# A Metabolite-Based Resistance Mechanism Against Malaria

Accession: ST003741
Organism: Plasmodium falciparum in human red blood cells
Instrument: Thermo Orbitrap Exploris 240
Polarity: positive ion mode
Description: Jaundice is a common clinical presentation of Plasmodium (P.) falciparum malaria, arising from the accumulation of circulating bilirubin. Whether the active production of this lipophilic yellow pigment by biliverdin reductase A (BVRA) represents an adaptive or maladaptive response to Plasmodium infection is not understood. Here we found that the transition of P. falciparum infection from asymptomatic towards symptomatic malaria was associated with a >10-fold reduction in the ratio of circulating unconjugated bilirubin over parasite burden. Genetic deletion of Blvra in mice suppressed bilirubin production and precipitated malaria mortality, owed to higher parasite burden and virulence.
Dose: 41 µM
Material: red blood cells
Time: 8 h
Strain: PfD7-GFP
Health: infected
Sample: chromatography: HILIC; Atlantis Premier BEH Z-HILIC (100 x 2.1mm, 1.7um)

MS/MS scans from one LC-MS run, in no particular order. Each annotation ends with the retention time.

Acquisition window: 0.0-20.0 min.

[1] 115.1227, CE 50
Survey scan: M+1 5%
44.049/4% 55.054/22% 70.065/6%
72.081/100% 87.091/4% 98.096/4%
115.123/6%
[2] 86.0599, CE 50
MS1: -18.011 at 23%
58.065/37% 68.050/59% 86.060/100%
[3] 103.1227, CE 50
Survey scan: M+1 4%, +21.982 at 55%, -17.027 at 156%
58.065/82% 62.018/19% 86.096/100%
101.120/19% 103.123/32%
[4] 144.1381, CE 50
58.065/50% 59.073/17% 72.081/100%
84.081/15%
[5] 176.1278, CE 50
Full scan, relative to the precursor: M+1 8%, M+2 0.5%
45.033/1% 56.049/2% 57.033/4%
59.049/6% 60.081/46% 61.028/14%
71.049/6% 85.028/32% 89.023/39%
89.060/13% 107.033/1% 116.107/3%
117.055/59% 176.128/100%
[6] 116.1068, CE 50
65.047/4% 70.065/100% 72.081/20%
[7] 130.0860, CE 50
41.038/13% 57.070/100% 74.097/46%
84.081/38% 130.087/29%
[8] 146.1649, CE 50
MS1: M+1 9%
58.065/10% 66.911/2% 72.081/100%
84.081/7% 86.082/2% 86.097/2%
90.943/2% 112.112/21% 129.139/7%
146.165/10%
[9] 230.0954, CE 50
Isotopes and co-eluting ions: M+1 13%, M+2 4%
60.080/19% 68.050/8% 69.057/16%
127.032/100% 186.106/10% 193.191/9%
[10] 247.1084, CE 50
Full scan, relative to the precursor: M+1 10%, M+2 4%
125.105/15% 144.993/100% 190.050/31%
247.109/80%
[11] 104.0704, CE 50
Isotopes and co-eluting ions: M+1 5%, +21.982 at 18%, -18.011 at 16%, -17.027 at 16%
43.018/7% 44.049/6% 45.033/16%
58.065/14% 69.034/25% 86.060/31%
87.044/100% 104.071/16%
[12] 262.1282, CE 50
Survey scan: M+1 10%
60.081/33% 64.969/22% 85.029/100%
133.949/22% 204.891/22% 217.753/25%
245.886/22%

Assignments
1 (115.1227): C6H15N2+; most likely C6H14N2 as [M+H]+. No structure assigned. (p = 0.74). RT 8.3 min.
Peaks: 44.049 C2H6N+ (loss of C4H9N); 55.054 C4H7+ (loss of C2H8N2); 70.065 C4H8N+ (loss of C2H7N); 72.081 C4H10N+ (loss of C2H5N); 115.123 C6H15N2+ precursor
Candidates for C6H14N2 [M+H]+, with the chance of each: 0.05 2,4,5-trimethylimidazolidine, CC1NC(C)C(C)N1; 0.04 2-methyl-1,3-diazepane, CC1NCCCCN1; 0.04 N'-ethenylbutane-1,4-diamine, C=CNCCCCN; 0.03 2-(aziridin-1-yl)-2-methylpropan-1-amine, CC(C)(CN)N1CC1; 0.84 other
2 (86.0599): C4H8NO+; most likely C4H7NO as [M+H]+. No structure assigned. (p = 0.97). RT 8.9 min.
Peaks: 58.065 C3H8N+ (loss of CO); 68.050 C4H6N+ (loss of H2O); 86.060 C4H8NO+ precursor
3 (103.1227): C5H15N2+; most likely C5H14N2 as [M+H]+. No structure assigned. RT 8.2 min.
Peaks: 58.065 C3H8N+ (loss of C2H7N); 86.096 C5H12N+ (loss of NH3)
Candidates for C5H14N2 [M+H]+, with the chance of each: 0.35 Dimethylaminopropylamine, CN(C)CCCN; 0.65 other
4 (144.1381): Composition C8H18NO+; not identified further. (p = 1.00). RT 8.3 min.
Peaks: 58.065 C3H8N+ (loss of C5H10O); 72.081 C4H10N+ (loss of C4H8O); 84.081 C5H10N+ (loss of C3H8O)
Candidates for C8H18NO [M]+, with the chance of each: 0.07 Butyro-betaine, CCCC(=O)C[N+](C)(C)C; 0.03 CC(=O)C(C)C[N+](C)(C)C (in silico); 0.03 CCC(=O)C(C)[N+](C)(C)C (in silico); 0.87 other
5 (176.1278): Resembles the [M+H]+ spectrum of Carnitine (C[N+](C)(C)CC(O)CC(=O)[O-], m/z 162.1125); the precursor differs by +CH2. Formula C8H17NO3, [M+H]+. The link is tentative. RT 8.3 min.
Peaks: 57.033 C3H5O+; 60.081 C3H10N+; 61.028 C2H5O2+; 71.049 C4H7O+; 85.028 C4H5O2+ (loss of C4H13NO); 116.107 C6H14NO+ (loss of C2H4O2); 117.055 C5H9O3+ (loss of C3H9N); 176.128 C8H18NO3+ precursor
6 (116.1068): Composition C6H14NO+; not identified further. (p = 0.99). RT 8.1 min.
Peaks: 70.065 C4H8N+ (loss of C2H6O); 72.081 C4H10N+ (loss of C2H4O)
7 (130.0860): C6H12NO2+; most likely C6H11NO2 as [M+H]+. No structure assigned. (p = 0.96). RT 8.4 min.
Peaks: 41.038 C3H5+ (loss of C3H7NO2); 57.070 C4H9+ (loss of C2H3NO2); 74.097 C4H12N+ (loss of C2O2); 84.081 C5H10N+ (loss of CH2O2); 130.087 C6H12NO2+ precursor
Candidates for C6H11NO2 [M+H]+, with the chance of each: 0.21 Pipecolic acid, O=C(O)C1CCCCN1; 0.03 2-imino-4-methylpentanoic acid, CC(C)CC(=N)C(=O)O; 0.76 other
8 (146.1649): Neutral formula C7H19N3 ([M+H]+); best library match spermidine, SMILES NCCCCNCCCN. RT 8.6 min.
Peaks: 58.065 C3H8N+ (loss of C4H12N2); 72.081 C4H10N+ (loss of C3H10N2); 129.139 C7H17N2+ (loss of NH3); 146.165 C7H20N3+ precursor
9 (230.0954): Putatively Ergothioneine (C9H16N3O2S, [M]+): C[N+](C)(C)C(Cc1c[nH]c(=S)[nH]1)C(=O)O. RT 8.8 min.
Peaks: 60.080 C3H10N+ protonated trimethylamine; 68.050 C4H6N+; 127.032 C5H7N2S+; 186.106 C8H16N3S+ (loss of CO2)
10 (247.1084): C8H20N2NaO3S+; most likely C8H20N2O3S as [M+Na]+. No structure assigned. Likely class: Organic sulfonic acids and derivatives. RT 8.5 min.
Peaks: 125.105 C5H14N2Na+; 144.993 C3H6NaO3S+; 190.050 C5H13NNaO3S+ (loss of C3H7N); 247.109 C8H20N2NaO3S+ precursor
Candidates for C8H20N2O3S [M+Na]+, with the chance of each: 0.24 3-[3-aminopropyl(dimethyl)azaniumyl]propane-1-sulfonate, C[N+](C)(CCCN)CCCS(=O)(=O)[O-]; 0.76 other
11 (104.0704): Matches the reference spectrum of gamma-Aminobutyric acid. Formula C4H9NO2, ion [M+H]+, structure NCCCC(=O)O. RT 8.4 min.
Peaks: 43.018 C2H3O+ (loss of C2H7NO); 45.033 C2H5O+ (loss of C2H5NO); 58.065 C3H8N+ (loss of CH2O2); 69.034 C4H5O+ (loss of H2O + NH3); 86.060 C4H8NO+ (loss of H2O); 87.044 C4H7O2+ (loss of NH3); 104.071 C4H10NO2+ precursor
12 (262.1282): [M+H]+ of CAR 4:1;O2, C11H19NO6 (rule-based lipid annotation). RT 8.3 min.
Peaks: 60.081 C3H10N+; 85.029 C4H5O2+
